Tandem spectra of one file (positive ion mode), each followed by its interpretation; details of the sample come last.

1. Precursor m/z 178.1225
55.0547 : 5.5 C4H7+
56.9652 : 1.5
58.0656 : 20.4 C3H8N+
59.0734 : 2.1
60.0449 : 1.9
70.0654 : 2.2 C4H8N+
72.0447 : 1.6
72.0812 : 1.3
83.0491 : 2.1 C5H7O+ (loss of C6H9N)
84.0809 : 6.3 C5H10N+ (loss of C6H6O)
91.0542 : 12.0 C7H7+ (loss of C4H9NO)
101.0597 : 6.6
114.0916 : 1.8
119.0491 : 47.0 C8H7O+ (loss of C3H9N)
120.0524 : 4.2
125.0707 : 1.2
128.9509 : 2.1
132.0806 : 3.2 C9H10N+ (loss of C2H6O)
134.0962 : 2.2 C9H12N+ (loss of C2H4O)
136.0757 : 1.4
137.0598 : 1.7
146.9612 : 1.8
147.0439 : 1.4
150.0549 : 2.0
155.1036 : 2.1
160.0756 : 1.8
163.0864 : 2.0
178.1225 : 100.0 C11H16NO+ precursor
Call: Composition C11H16NO+; not identified further. Confidence 1.00. Retention 0.6 min.
Chance of each structure for C11H16NO [M]+: 0.33 (3-formylphenyl)methyl-trimethylazanium, C[N+](C)(C)Cc1cccc(C=O)c1; 0.27 (2-formylphenyl)methyl-trimethylazanium, C[N+](C)(C)Cc1ccccc1C=O; 0.16 trimethyl(phenacyl)azanium, C[N+](C)(C)CC(=O)c1ccccc1; 0.04 (4-formylphenyl)methyl-trimethylazanium, C[N+](C)(C)Cc1ccc(C=O)cc1; 0.20 other

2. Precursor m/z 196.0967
70.0654 : 2.2 C4H8N+
72.0811 : 2.1 C4H10N+
80.0496 : 8.3 C5H6N+
84.0809 : 4.8 C5H10N+
89.0597 : 3.5 C4H9O2+
93.0697 : 1.8 C7H9+
96.0443 : 20.2 C5H6NO+
106.0651 : 2.4 C7H8N+ (loss of C3H6O3)
119.0489 : 1.9 C8H7O+ (loss of C2H7NO2)
123.0439 : 2.2 C7H7O2+ (loss of C3H7NO)
124.0757 : 6.1 C7H10NO+ (loss of C3H4O2)
126.0219 : 5.2
133.0285 : 3.1 C8H5O2+ (loss of C2H9NO)
134.0963 : 5.8 C9H12N+ (loss of CH2O3)
136.0391 : 1.9 C7H6NO2+ (loss of C3H8O)
136.0756 : 7.8 C8H10NO+ (loss of C2H4O2)
137.0596 : 5.2 C8H9O2+ (loss of C2H5NO)
150.0547 : 4.1 C8H8NO2+ (loss of C2H6O)
151.0394 : 1.8 C8H7O3+ (loss of C2H7N)
161.1073 : 2.4
166.0502 : 2.0 C8H8NO3+ (loss of C2H6)
169.0498 : 2.8
177.0536 : 1.6
178.0496 : 3.3
178.0858 : 2.2 C10H12NO2+ (loss of H2O)
179.0699 : 1.8 C10H11O3+ (loss of NH3)
179.1185 : 1.6
196.0968 : 100.0 C10H14NO3+ precursor
Call: Composition C10H14NO3+; not identified further. Confidence 1.00. Retention 0.6 min.

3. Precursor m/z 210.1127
55.0547 : 16.1 C4H7+
70.0655 : 8.1 C4H8N+
72.0810 : 7.3 C4H10N+
83.0493 : 7.6 C5H7O+
84.0808 : 18.9 C5H10N+
86.0965 : 8.8 C5H12N+
87.0440 : 11.8 C4H7O2+
101.0597 : 28.8 C5H9O2+
107.0487 : 4.7 C7H7O+
108.0807 : 7.3 C7H10N+
109.0838 : 9.9
110.0600 : 54.9 C6H8NO+
120.0808 : 7.7 C8H10N+ (loss of C3H6O3)
124.0757 : 9.3 C7H10NO+ (loss of C4H6O2)
134.0963 : 11.5 C9H12N+ (loss of C2H4O3)
136.0756 : 7.0 C8H10NO+ (loss of C3H6O2)
146.0603 : 5.6 C9H8NO+ (loss of C2H8O2)
148.1120 : 9.9 C10H14N+ (loss of CH2O3)
164.0699 : 11.2 C9H10NO2+ (loss of C2H6O)
165.1019 : 8.5
175.0869 : 5.6
182.0807 : 5.6 C9H12NO3+ (loss of C2H4)
192.0647 : 11.3
192.1015 : 8.1 C11H14NO2+ (loss of H2O)
193.0941 : 13.1
193.1088 : 9.3 C11H15NO2+•
193.1338 : 4.9
210.1119 : 100.0 C11H16NO3+ precursor
Call: Composition C11H16NO3+; not identified further. Confidence 0.99. Retention 0.6 min.

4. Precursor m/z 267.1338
55.0548 : 10.5 C4H7+
70.0654 : 8.6 C4H8N+
72.0811 : 7.1 C4H10N+
83.0493 : 6.2 C5H7O+
84.0809 : 13.9 C5H10N+
86.0965 : 8.6 C5H12N+
87.0443 : 6.8 C4H7O2+
101.0597 : 18.2 C5H9O2+
107.0491 : 23.1 C7H7O+
120.0444 : 6.2 C7H6NO+
121.0650 : 6.5 C8H9O+
122.0712 : 9.1
123.0440 : 44.0 C7H7O2+
140.0708 : 7.0 C7H10NO2+
149.0599 : 8.9 C9H9O2+
165.0547 : 25.0 C9H9O3+
166.0858 : 7.9 C9H12NO2+
167.0814 : 25.2 C8H11N2O2+
181.0975 : 6.9 C9H13N2O2+ (loss of C4H6O2)
202.0496 : 9.5
206.1176 : 96.3 C12H16NO2+ (loss of CH3NO2)
208.0606 : 12.0 C10H10NO4+ (loss of C3H9N)
220.0607 : 10.6
222.1107 : 8.7
248.0554 : 10.9
250.0699 : 9.6
250.1072 : 11.5 C13H16NO4+ (loss of NH3)
267.1340 : 100.0 C13H19N2O4+ precursor
Call: C13H19N2O4+; most likely C13H18N2O4 as [M+H]+. No structure assigned. Confidence 0.73. Retention 0.7 min.
Chance of each structure for C13H18N2O4 [M+H]+: 0.39 2-(4-aminobutanoylamino)-3-(4-hydroxyphenyl)propanoic acid, NCCCC(=O)NC(Cc1ccc(O)cc1)C(=O)O; 0.12 CC(CC(N)=O)NC(Cc1ccc(O)cc1)C(=O)O; 0.49 other

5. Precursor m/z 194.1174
58.0656 : 12.1 C3H8N+
70.0654 : 5.4 C4H8N+
71.0858 : 3.8 C5H11+
72.0810 : 3.6 C4H10N+
81.0336 : 3.7 C5H5O+
84.0444 : 4.0 C4H6NO+
84.0809 : 6.9 C5H10N+
86.0964 : 3.9 C5H12N+
89.0597 : 3.2
94.0651 : 3.3 C6H8N+
107.0492 : 4.8 C7H7O+ (loss of C4H9NO)
109.0283 : 3.3 C6H5O2+ (loss of C5H11N)
120.0444 : 3.3 C7H6NO+ (loss of C4H10O)
121.0648 : 5.3 C8H9O+ (loss of C3H7NO)
125.0709 : 24.3
126.0461 : 4.7 C10H6+•
131.0493 : 3.6 C9H7O+ (loss of C2H9NO)
133.0282 : 5.1
135.0440 : 41.9 C8H7O2+ (loss of C3H9N)
138.1009 : 11.3
145.0286 : 5.2
148.1120 : 32.7 C10H14N+ (loss of CH2O2)
149.0597 : 6.6 C9H9O2+ (loss of C2H7N)
149.1153 : 3.3
153.0546 : 5.7
170.9730 : 4.2
177.0544 : 10.3
194.1174 : 100.0 C11H16NO2+ precursor
Call: C11H16NO2+; most likely C11H15NO2 as [M+H]+. No structure assigned. Confidence 0.95. Retention 0.7 min.
Chance of each structure for C11H15NO2 [M+H]+: 0.45 2-phenyl-2-(propylamino)acetic acid, CCCNC(C(=O)O)c1ccccc1; 0.55 other

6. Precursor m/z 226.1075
55.0547 : 5.8 C4H7+
59.0496 : 0.8
70.0654 : 2.5 C4H8N+
82.0653 : 6.0 C5H8N+
83.0493 : 3.0 C5H7O+
84.0809 : 1.2 C5H10N+
100.0757 : 1.5 C5H10NO+
101.0598 : 9.4 C5H9O2+
102.0629 : 0.6
105.0701 : 0.6
110.0600 : 0.5
126.0549 : 24.7 C6H8NO2+
127.0390 : 3.5 C6H7O3+ (loss of C5H9NO)
127.0583 : 1.6
136.0756 : 1.2 C8H10NO+ (loss of C3H6O3)
138.0914 : 0.8
140.0707 : 0.6
152.0705 : 1.9 C8H10NO2+ (loss of C3H6O2)
161.1078 : 0.7
166.0863 : 2.4 C9H12NO2+ (loss of C2H4O2)
179.1174 : 0.7
180.0656 : 3.7 C9H10NO3+ (loss of C2H6O)
182.0812 : 1.8 C9H12NO3+ (loss of C2H4O)
208.0620 : 0.9
208.0967 : 6.3 C11H14NO3+ (loss of H2O)
209.1013 : 0.8
210.0758 : 0.6
226.1075 : 100.0 C11H16NO4+ precursor
Call: C11H16NO4+; most likely C11H15NO4 as [M+H]+. No structure assigned. Confidence 0.92. Retention 0.8 min.
Chance of each structure for C11H15NO4 [M+H]+: 0.17 5-(3-hydroxy-2-methyl-4-oxo-1-pyridinyl)pentanoic acid, Cc1c(O)c(=O)ccn1CCCCC(=O)O; 0.06 Cc1cc(O)cc(=O)n1CCCCC(=O)O (in silico); 0.77 other

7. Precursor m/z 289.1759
70.0654 : 12.4 C4H8N+
72.0811 : 14.6 C4H10N+
83.0493 : 6.1 C5H7O+
84.0810 : 36.2 C5H10N+
86.0601 : 8.9 C4H8NO+
86.0966 : 21.3 C5H12N+
100.0755 : 11.1 C5H10NO+
101.0597 : 24.1 C5H9O2+
113.0709 : 5.8 C5H9N2O+
116.0706 : 6.4 C5H10NO2+
118.0862 : 14.5 C5H12NO2+
121.0648 : 5.9 C8H9O+
129.1024 : 6.2 C6H13N2O+
130.0863 : 24.3 C6H12NO2+
131.0814 : 23.6 C5H11N2O2+
132.1019 : 10.3 C6H14NO2+
144.1021 : 6.5 C7H14NO2+
147.1129 : 9.5 C6H15N2O2+
158.1174 : 8.1 C8H16NO2+
159.0768 : 14.9 C6H11N2O3+
196.1080 : 5.7 C11H16O3+•
225.1065 : 6.1
225.1605 : 7.0 C12H21N2O2+ (loss of CH2O2 + H2O)
243.0800 : 5.9
244.1178 : 7.7 C11H18NO5+ (loss of C2H7N)
271.0807 : 7.0
271.1104 : 6.0
289.1759 : 100.0 C13H25N2O5+ precursor
Call: C13H25N2O5+; most likely C13H24N2O5 as [M+H]+. No structure assigned. Class: Carboxylic acids and derivatives. Confidence 0.79. Retention 0.8 min.

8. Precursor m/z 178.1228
55.9349 : 1.2
56.9654 : 1.0
58.0656 : 19.8 C3H8N+
59.0734 : 1.9
84.0811 : 1.1
91.0543 : 11.1 C7H7+ (loss of C4H9NO)
119.0492 : 48.0 C8H7O+ (loss of C3H9N)
120.0524 : 4.4
120.0807 : 1.7
128.9507 : 3.4
135.9458 : 1.7
146.9611 : 2.4
149.0119 : 1.1
178.1227 : 100.0 C11H16NO+ precursor
Call: Composition C11H16NO+; not identified further. Confidence 1.00. Retention 0.9 min.
Chance of each structure for C11H16NO [M]+: 0.34 (3-formylphenyl)methyl-trimethylazanium, C[N+](C)(C)Cc1cccc(C=O)c1; 0.27 (2-formylphenyl)methyl-trimethylazanium, C[N+](C)(C)Cc1ccccc1C=O; 0.16 trimethyl(phenacyl)azanium, C[N+](C)(C)CC(=O)c1ccccc1; 0.04 (4-formylphenyl)methyl-trimethylazanium, C[N+](C)(C)Cc1ccc(C=O)cc1; 0.19 other

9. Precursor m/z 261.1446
57.0704 : 2.6
70.0656 : 2.6
84.0444 : 30.4 C4H6NO+
84.0808 : 4.7
86.0601 : 3.5 C4H8NO+
86.0965 : 100.0 C5H12N+
87.0998 : 5.2
123.0417 : 2.1
130.0498 : 17.1 C5H8NO3+
130.0644 : 2.5
130.0860 : 3.7
132.0813 : 2.6
132.1018 : 73.0 C6H14NO2+
133.1054 : 4.8
142.0499 : 3.3 C6H8NO3+
144.0808 : 6.9
159.0917 : 8.5
170.0596 : 3.5
177.1136 : 2.9
198.1119 : 16.5 C10H16NO3+ (loss of CH5NO2)
202.1434 : 4.5
219.1242 : 16.1
244.1174 : 12.8 C11H18NO5+ (loss of NH3)
245.0922 : 10.8
261.1456 : 12.2 C11H21N2O5+ precursor
Call: C11H20N2O5, [M+H]+: gamma-Glutamylleucine or an isomer (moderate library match). CC(C)CC(NC(=O)CCC(N)C(=O)O)C(=O)O. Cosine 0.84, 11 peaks. Retention 1.2 min.

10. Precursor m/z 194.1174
58.0656 : 15.8 C3H8N+
70.0653 : 2.1 C4H8N+
81.0335 : 2.3 C5H5O+
84.0809 : 5.7 C5H10N+
89.0596 : 3.2
105.0698 : 17.3 C8H9+ (loss of C3H7NO2)
106.0729 : 1.1
107.0491 : 4.3 C7H7O+ (loss of C4H9NO)
109.0282 : 3.0 C6H5O2+ (loss of C5H11N)
121.0645 : 1.1
135.0439 : 51.5 C8H7O2+ (loss of C3H9N)
136.0470 : 3.9
141.9702 : 1.8
145.0283 : 4.4
148.0760 : 1.1
148.1118 : 3.3 C10H14N+ (loss of CH2O2)
149.0594 : 2.8 C9H9O2+ (loss of C2H7N)
149.0960 : 1.2
149.1155 : 1.2
153.0547 : 1.3
170.9734 : 4.9
176.0702 : 2.4
177.0543 : 9.8
194.1173 : 100.0 C11H16NO2+ precursor
Call: Composition C11H16NO2+; not identified further. Confidence 1.00. Retention 1.2 min.
Chance of each structure for C11H16NO2 [M]+: 0.30 (4-carboxyphenyl)methyl-trimethylazanium, C[N+](C)(C)Cc1ccc(C(=O)O)cc1; 0.04 (3-carboxyphenyl)methyl-trimethylazanium, C[N+](C)(C)Cc1cccc(C(=O)O)c1; 0.66 other

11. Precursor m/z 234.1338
57.0704 : 3.9
70.0655 : 12.9 C4H8N+
72.0447 : 9.6 C3H6NO+
72.0812 : 9.1 C4H10N+
74.0602 : 31.5 C3H8NO+
81.0700 : 16.3 C6H9+
84.0809 : 21.7 C5H10N+
84.9597 : 10.7
86.0965 : 17.6 C5H12N+
88.0217 : 8.1
90.0549 : 100.0 C3H8NO2+
99.0802 : 8.7 C6H11O+
109.0646 : 18.0 C7H9O+
116.0341 : 14.5 C4H6NO3+
132.1018 : 13.6 C6H14NO2+
135.0800 : 8.0 C9H11O+ (loss of CH9NO4)
138.0910 : 19.7 C8H12NO+ (loss of C2H8O4)
147.0438 : 15.5
153.0907 : 10.5 C9H13O2+ (loss of CH7NO3)
155.0704 : 9.1 C8H11O3+ (loss of C2H9NO2)
179.1064 : 10.1
181.0860 : 11.0 C10H13O3+ (loss of 2 H2O + NH3)
198.1119 : 32.1 C10H16NO3+ (loss of 2 H2O)
199.0968 : 8.0 C10H15O4+ (loss of H2O + NH3)
199.1151 : 6.7
216.1229 : 26.5 C10H18NO4+ (loss of H2O)
217.0974 : 17.1
234.1312 : 29.2 C10H20NO5+ precursor
Call: C10H20NO5+; most likely C10H19NO5 as [M+H]+. No structure assigned. Confidence 0.96. Retention 1.3 min.
Chance of each structure for C10H19NO5 [M+H]+: 0.45 CC(O)C(C)(C)C(O)C(=O)NCCC(=O)O; 0.55 other

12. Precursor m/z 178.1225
58.0656 : 21.4 C3H8N+
59.0734 : 2.0
91.0542 : 12.4 C7H7+ (loss of C4H9NO)
92.0573 : 1.0
119.0490 : 51.4 C8H7O+ (loss of C3H9N)
120.0524 : 4.0
128.9505 : 2.6
134.0598 : 3.0 C8H8NO+ (loss of C3H8)
135.9452 : 1.2
146.9612 : 1.8
160.0755 : 4.6
178.1225 : 100.0 C11H16NO+ precursor
Call: Composition C11H16NO+; not identified further. Confidence 1.00. Retention 1.3 min.
Chance of each structure for C11H16NO [M]+: 0.34 (3-formylphenyl)methyl-trimethylazanium, C[N+](C)(C)Cc1cccc(C=O)c1; 0.27 (2-formylphenyl)methyl-trimethylazanium, C[N+](C)(C)Cc1ccccc1C=O; 0.16 trimethyl(phenacyl)azanium, C[N+](C)(C)CC(=O)c1ccccc1; 0.04 (4-formylphenyl)methyl-trimethylazanium, C[N+](C)(C)Cc1ccc(C=O)cc1; 0.19 other

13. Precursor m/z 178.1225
58.0656 : 18.8 C3H8N+
59.0734 : 1.5
91.0542 : 11.0 C7H7+ (loss of C4H9NO)
92.0576 : 1.0
119.0491 : 47.1 C8H7O+ (loss of C3H9N)
120.0524 : 4.2
128.9507 : 2.1
133.0647 : 1.8
135.9457 : 1.0
146.9614 : 1.3
178.1225 : 100.0 C11H16NO+ precursor
Call: Composition C11H16NO+; not identified further. Class: Benzene and substituted derivatives. Confidence 1.00. Retention 1.5 min.
Chance of each structure for C11H16NO [M]+: 0.34 (3-formylphenyl)methyl-trimethylazanium, C[N+](C)(C)Cc1cccc(C=O)c1; 0.27 (2-formylphenyl)methyl-trimethylazanium, C[N+](C)(C)Cc1ccccc1C=O; 0.16 trimethyl(phenacyl)azanium, C[N+](C)(C)CC(=O)c1ccccc1; 0.04 (4-formylphenyl)methyl-trimethylazanium, C[N+](C)(C)Cc1ccc(C=O)cc1; 0.19 other

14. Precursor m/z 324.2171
55.0540 : 2.8 C4H7+
60.0553 : 2.2
70.0646 : 2.1 C4H8N+
83.0483 : 3.1 C5H7O+
84.0799 : 3.0 C5H10N+
95.0492 : 7.7 C6H7O+
97.0648 : 3.6 C6H9O+
100.0756 : 2.0 C5H10NO+
101.0597 : 5.5 C5H9O2+
111.0440 : 7.8 C6H7O2+
116.0706 : 2.1 C5H10NO2+
123.1168 : 4.4 C9H15+
148.1118 : 4.5 C10H14N+
149.0962 : 2.4 C10H13O+
188.1433 : 1.9 C13H18N+
206.1537 : 2.5 C13H20NO+
207.1128 : 8.3
225.1227 : 2.1
248.1642 : 5.6 C15H22NO2+ (loss of C3H8O2)
263.1020 : 2.4
263.1877 : 2.2
268.1538 : 2.6 C14H22NO4+ (loss of C4H8)
270.0754 : 1.8
278.2108 : 1.8 C17H28NO2+ (loss of CH2O2)
288.1952 : 3.0 C18H26NO2+ (loss of 2 H2O)
306.2056 : 40.2 C18H28NO3+ (loss of H2O)
307.2090 : 9.0
324.2168 : 100.0 C18H30NO4+ precursor
Call: C18H30NO4+; most likely C18H29NO4 as [M+H]+. No structure assigned. Confidence 0.74. Retention 1.5 min.

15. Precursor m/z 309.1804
70.0654 : 36.2 C4H8N+
72.0810 : 16.5 C4H10N+
84.0809 : 43.8 C5H10N+
86.0966 : 26.8 C5H12N+
98.0598 : 10.5 C5H8NO+
101.0596 : 9.5 C5H9O2+
107.0491 : 27.5 C7H7O+
116.0705 : 44.2 C5H10NO2+
120.0808 : 13.1 C8H10N+
126.0913 : 27.5 C7H12NO+
130.0862 : 11.7 C6H12NO2+
137.0598 : 25.8 C8H9O2+
143.1178 : 9.1 C7H15N2O+
144.1020 : 17.8 C7H14NO2+
152.0706 : 14.2 C8H10NO2+
162.0553 : 19.4 C9H8NO2+
174.1125 : 20.8 C8H16NO3+
184.0942 : 12.9
206.1175 : 100.0 C12H16NO2+
207.1205 : 14.6
208.0284 : 27.1
264.0176 : 26.0
282.0276 : 55.3
291.1340 : 13.8
292.0807 : 9.6
292.1534 : 51.6 C16H22NO4+ (loss of NH3)
293.1558 : 12.5
309.1813 : 95.1 C16H25N2O4+ precursor
Call: Composition C16H25N2O4+; not identified further. Confidence 0.98. Retention 1.6 min.

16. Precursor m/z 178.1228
58.0656 : 19.4 C3H8N+
59.0733 : 1.8
91.0542 : 11.3 C7H7+ (loss of C4H9NO)
119.0491 : 46.2 C8H7O+ (loss of C3H9N)
119.0856 : 1.2
120.0524 : 4.8
128.9508 : 1.8
135.9452 : 1.0
137.0598 : 1.2
146.9613 : 1.8
178.1226 : 100.0 C11H16NO+ precursor
Call: Composition C11H16NO+; not identified further. Confidence 1.00. Retention 1.7 min.
Chance of each structure for C11H16NO [M]+: 0.34 (3-formylphenyl)methyl-trimethylazanium, C[N+](C)(C)Cc1cccc(C=O)c1; 0.27 (2-formylphenyl)methyl-trimethylazanium, C[N+](C)(C)Cc1ccccc1C=O; 0.16 trimethyl(phenacyl)azanium, C[N+](C)(C)CC(=O)c1ccccc1; 0.04 (4-formylphenyl)methyl-trimethylazanium, C[N+](C)(C)Cc1ccc(C=O)cc1; 0.19 other

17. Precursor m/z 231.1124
71.0495 : 2.7
72.0811 : 6.7
74.0239 : 6.2 C2H4NO2+
84.0808 : 2.5
86.0965 : 4.6
102.0550 : 3.4 C4H8NO2+
118.0498 : 6.7
130.0651 : 15.9 C9H8N+ indolylmethyl (quinolinium)
132.1019 : 2.3
143.0727 : 2.4
144.0809 : 7.1 C10H10N+ (loss of C3H5NO2)
146.0600 : 10.6 C9H8NO+ (loss of C4H7NO)
154.0652 : 6.0 C11H8N+ (loss of C2H7NO2)
157.0885 : 2.9
158.0965 : 100.0 C11H12N+ (loss of C2H3NO2)
159.1002 : 12.3
168.0807 : 17.9 C12H10N+ (loss of CH5NO2)
169.0848 : 2.6
170.0963 : 2.1 C12H12N+ (loss of CH3NO2)
188.0705 : 30.3 C11H10NO2+ (loss of C2H5N)
189.0739 : 3.7
214.0862 : 28.1 C13H12NO2+ (loss of NH3)
215.0897 : 5.1
231.1126 : 16.6 C13H15N2O2+ precursor
Call: [M+H]+, C13H14N2O2, CC1NC(C(=O)O)Cc2c1[nH]c1ccccc21, Tetrahydroharman-3-carboxylic acid [level 2]. Compound class: Alkaloids and derivatives / Harmala alkaloids. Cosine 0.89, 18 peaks. Retention 1.7 min.

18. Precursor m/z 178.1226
56.9653 : 1.0
58.0656 : 18.6 C3H8N+
59.0734 : 2.0
84.0808 : 1.5
91.0542 : 12.0 C7H7+ (loss of C4H9NO)
105.0699 : 1.7
119.0491 : 47.8 C8H7O+ (loss of C3H9N)
119.0855 : 2.3 C9H11+ (loss of C2H5NO)
120.0523 : 3.7
128.9509 : 1.5
133.0646 : 1.1
133.1008 : 2.2
134.0222 : 1.4
145.0284 : 1.5
146.9610 : 1.4
150.0547 : 1.2
160.0754 : 1.8
161.0959 : 1.1
178.1225 : 100.0 C11H16NO+ precursor
Call: Composition C11H16NO+; not identified further. Confidence 1.00. Retention 2.0 min.
Chance of each structure for C11H16NO [M]+: 0.34 (3-formylphenyl)methyl-trimethylazanium, C[N+](C)(C)Cc1cccc(C=O)c1; 0.27 (2-formylphenyl)methyl-trimethylazanium, C[N+](C)(C)Cc1ccccc1C=O; 0.16 trimethyl(phenacyl)azanium, C[N+](C)(C)CC(=O)c1ccccc1; 0.04 (4-formylphenyl)methyl-trimethylazanium, C[N+](C)(C)Cc1ccc(C=O)cc1; 0.19 other

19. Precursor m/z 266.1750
55.0547 : 1.0 C4H7+
69.0702 : 1.2 C5H9+
70.0655 : 1.8
72.0810 : 1.7
81.0699 : 1.2 C6H9+
84.0809 : 3.9
86.0966 : 1.9
99.0439 : 1.3 C5H7O2+
100.0756 : 3.0
107.0489 : 1.4 C7H7O+
109.0646 : 1.1 C7H9O+
116.0703 : 0.9
119.0852 : 0.9 C9H11+
120.0807 : 2.0
121.0645 : 1.0 C8H9O+
122.0711 : 3.6
133.1008 : 0.9
144.0477 : 1.0
145.1009 : 1.0 C11H13+
153.0403 : 1.4
193.1334 : 1.1
203.1060 : 1.0 C13H15O2+ (loss of C2H9NO)
204.1382 : 7.1 C13H18NO+ (loss of C2H6O2)
221.1287 : 1.0
222.1488 : 1.1 C13H20NO2+ (loss of C2H4O)
248.0909 : 1.5
249.1493 : 1.1 C15H21O3+ (loss of NH3)
266.1746 : 100.0 C15H24NO3+ precursor
Call: Composition C15H24NO3+; not identified further. Confidence 0.94. Retention 2.1 min.

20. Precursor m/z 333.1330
86.0965 : 2.7
116.0706 : 4.4
120.0808 : 2.7
123.0440 : 47.5 C7H7O2+
124.0472 : 3.5
145.0648 : 20.4 C10H9O+
149.0598 : 100.0 C9H9O2+
150.0631 : 9.7
159.0805 : 4.0
161.0597 : 12.0 C10H9O2+
173.1285 : 5.1
179.0703 : 9.0 C10H11O3+
187.0753 : 36.6 C12H11O2+
188.0787 : 4.7
205.0859 : 19.9 C12H13O3+
206.0891 : 2.9
209.0961 : 3.9
213.0909 : 2.2
227.1068 : 5.3 C15H15O2+
235.1692 : 2.9
237.0909 : 5.8 C16H13O2+ (loss of C2H8O4)
251.1066 : 7.0 C17H15O2+ (loss of CH6O4)
255.1014 : 8.2 C16H15O3+ (loss of C2H6O3)
261.0907 : 3.5
279.1011 : 44.9 C18H15O3+ (loss of 3 H2O)
280.1044 : 10.7
297.1115 : 70.8 C18H17O4+ (loss of 2 H2O)
298.1148 : 16.3
Call: Composition C18H21O6+; not identified further. Confidence 1.00. Retention 2.2 min.

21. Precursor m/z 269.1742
81.0701 : 9.2 C6H9+
84.0809 : 3.9
93.0700 : 8.2 C7H9+
95.0856 : 12.8 C7H11+
105.0699 : 5.6 C8H9+
107.0855 : 7.9 C8H11+
109.1012 : 8.2 C8H13+
119.0854 : 5.5 C9H11+
133.1012 : 9.6
135.0804 : 13.2 C9H11O+
145.1013 : 4.4 C11H13+
147.1169 : 4.3 C11H15+
149.1326 : 4.5 C11H17+
152.0709 : 4.4
173.1326 : 8.1 C13H17+ (loss of C2H8O4)
175.1118 : 4.3 C12H15O+ (loss of C3H10O3)
179.1067 : 22.7 C11H15O2+ (loss of C4H10O2)
187.1483 : 3.9 C14H19+ (loss of CH6O4)
191.1432 : 5.0 C13H19O+ (loss of C2H6O3)
193.1223 : 8.8 C12H17O2+ (loss of C3H8O2)
195.1378 : 5.1 C12H19O2+ (loss of C3H6O2)
197.1172 : 30.0 C11H17O3+ (loss of C4H8O)
205.1587 : 7.1 C14H21O+ (loss of CH2O2 + H2O)
215.1431 : 4.3 C15H19O+ (loss of 3 H2O)
233.1536 : 14.4 C15H21O2+ (loss of 2 H2O)
247.0267 : 6.1
251.1636 : 8.0 C15H23O3+ (loss of H2O)
269.1743 : 100.0 C15H25O4+ precursor
Call: Formula only (level 4): ion C15H25O4+; adduct uncertain. Retention 2.2 min.

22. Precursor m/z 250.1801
55.0547 : 14.3 C4H7+
59.0496 : 3.0 C3H7O+
83.0493 : 7.2 C5H7O+
84.0808 : 1.3
101.0598 : 26.0 C5H9O2+
102.0632 : 1.4
107.0492 : 1.4
130.0651 : 4.2 C9H8N+
150.1278 : 63.3 C10H16N+
151.1315 : 6.5
207.1130 : 2.5
250.1801 : 100.0 C15H24NO2+ precursor
Call: Composition C15H24NO2+; not identified further. Confidence 1.00. Retention 2.4 min.

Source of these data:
Organism: Mus musculus
Instrument: Q Exactive
Study design: Untargeted metabolomics of mice exposed to sleep disruption.
Preparation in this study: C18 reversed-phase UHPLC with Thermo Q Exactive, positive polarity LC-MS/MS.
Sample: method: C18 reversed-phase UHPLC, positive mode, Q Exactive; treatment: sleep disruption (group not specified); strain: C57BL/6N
Dataset: ONR MouseStudy
